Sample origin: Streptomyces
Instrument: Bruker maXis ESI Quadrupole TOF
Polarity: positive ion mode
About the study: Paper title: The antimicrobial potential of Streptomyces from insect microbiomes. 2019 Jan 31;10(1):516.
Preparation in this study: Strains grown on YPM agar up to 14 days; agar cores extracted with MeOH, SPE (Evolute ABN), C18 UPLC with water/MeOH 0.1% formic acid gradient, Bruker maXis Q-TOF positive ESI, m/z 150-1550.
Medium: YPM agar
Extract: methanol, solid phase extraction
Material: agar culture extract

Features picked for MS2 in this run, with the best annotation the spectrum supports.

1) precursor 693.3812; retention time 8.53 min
(615.336 583) [C29H52NaO12+], (631.380 1871) [C34H56NaO9+], (632.385 583), (633.382 432), (675.372 750) [C35H56NaO11+], (693.381 10000) [precursor]
Interpretation: Pentamycin, CCCCCC(O)C1C(=O)OC(C)C(O)C=CC=CC=CC=CC=C(C)C(O)C(O)C(O)CC(O)CC(O)CC(O)CC(O)CC1O or a close isomer (C35H58O12, [M+Na]+). Class: Macrolides and analogues. (p = 0.93).
Candidates for C35H58O12 [M+Na]+, with the chance of each: 48% Pentamycin, CCCCCC(O)C1C(=O)OC(C)C(O)C=CC=CC=CC=CC=C(C)C(O)C(O)C(O)CC(O)CC(O)CC(O)CC(O)CC1O; 16% 16alpha,17alpha-epoxyfilipin V, CCCCCC(O)C1C(=O)OC(C)C(O)C=CC=CC=CC=CC2OC2(C)C(O)CC(O)CC(O)CC(O)CC(O)CC(O)CC1O; 5% CCCCCC(O)C1C(=O)OC(C)C(O)C=CC=CC=CC=CC(C)=CC(O)C(O)C(O)CC(O)CC(O)CC(O)CC(O)CC1O; 31% other

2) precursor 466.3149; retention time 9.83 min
(145.103 761) [C11H13+], (147.119 712) [C11H15+], (157.102 952) [C12H13+], (158.082 2428) [C7H12NO3+ from *C(C)CCC(=O)NCC(=O)O], (159.118 1070) [C12H15+], (161.135 743) [C12H17+], (169.101 912) [C13H13+], (171.118 718) [C13H15+],
(183.117 1070) [C14H15+], (185.134 837) [C14H17+], (199.149 2134) [C15H19+], (209.133 3677) [C16H17+], (210.136 1070), (211.148 1473) [C16H19+], (213.164 3145) [C16H21+], (214.167 791),
(223.149 706) [C17H19+], (225.165 1443) [C17H21+], (227.143 4431) [C16H19O+], (227.180 2373) [C17H23+], (228.147 873), (229.159 737) [C16H21O+], (237.164 728) [C18H21+], (239.178 643) [C18H23+],
(241.158 712) [C17H21O+], (241.195 979) [C18H25+], (243.174 1019) [C17H23O+], (293.226 1085), (295.205 773), (295.241 1143), (319.242 6309) [C24H31+], (320.245 1868),
(337.252 10000) [C24H33O+], (338.255 2301), (412.284 8711) [C26H38NO3+], (413.287 2440)
Interpretation: Putatively glycocholic acid (C26H43NO6, [M+H]+): CC(CCC(=O)NCC(=O)O)C1CCC2C3C(O)CC4CC(O)CCC4(C)C3CC(O)C12C

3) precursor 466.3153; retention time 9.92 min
(157.102 976) [C12H13+], (158.083 2311) [C7H12NO3+], (159.119 1096) [C12H15+], (161.133 747) [C12H17+], (169.106 767), (171.119 727) [C13H15+], (175.148 867), (183.119 807) [C14H15+],
(185.098 1255), (185.132 1176) [C14H17+], (197.133 807) [C15H17+], (199.148 2529) [C15H19+], (209.134 3774) [C16H17+], (210.136 1235), (211.149 1772) [C16H19+], (213.164 2878) [C16H21+],
(223.149 986) [C17H19+], (227.144 4790) [C16H19O+], (227.180 1454), (239.179 837) [C18H23+], (241.160 1235) [C17H21O+], (241.195 1583) [C18H25+], (243.175 1036) [C17H23O+], (250.144 757),
(263.182 826), (293.226 1375), (295.206 856), (295.242 1096), (304.187 906), (309.260 1205) [C23H33+], (319.242 6128) [C24H31+], (320.245 2939),
(337.253 10000) [C24H33O+], (338.256 2222), (412.283 6870), (413.287 2131)
Interpretation: C26H43NO6, [M+H]+: glycocholic acid or an isomer (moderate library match). CC(CCC(=O)NCC(=O)O)C1CCC2C3C(O)CC4CC(O)CCC4(C)C3CC(O)C12C Alternative with the same formula: glycohyocholic acid (CC(CCC(=O)NCC(=O)O)C1CCC2C3C(O)C(O)C4CC(O)CCC4(C)C3CCC12C).

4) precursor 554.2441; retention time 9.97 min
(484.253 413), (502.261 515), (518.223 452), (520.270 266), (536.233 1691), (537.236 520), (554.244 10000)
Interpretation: C27H34FN7O3P+ fits the precursor and fragments; [M+H]+ of C27H33FN7O3P. Structure not assigned.
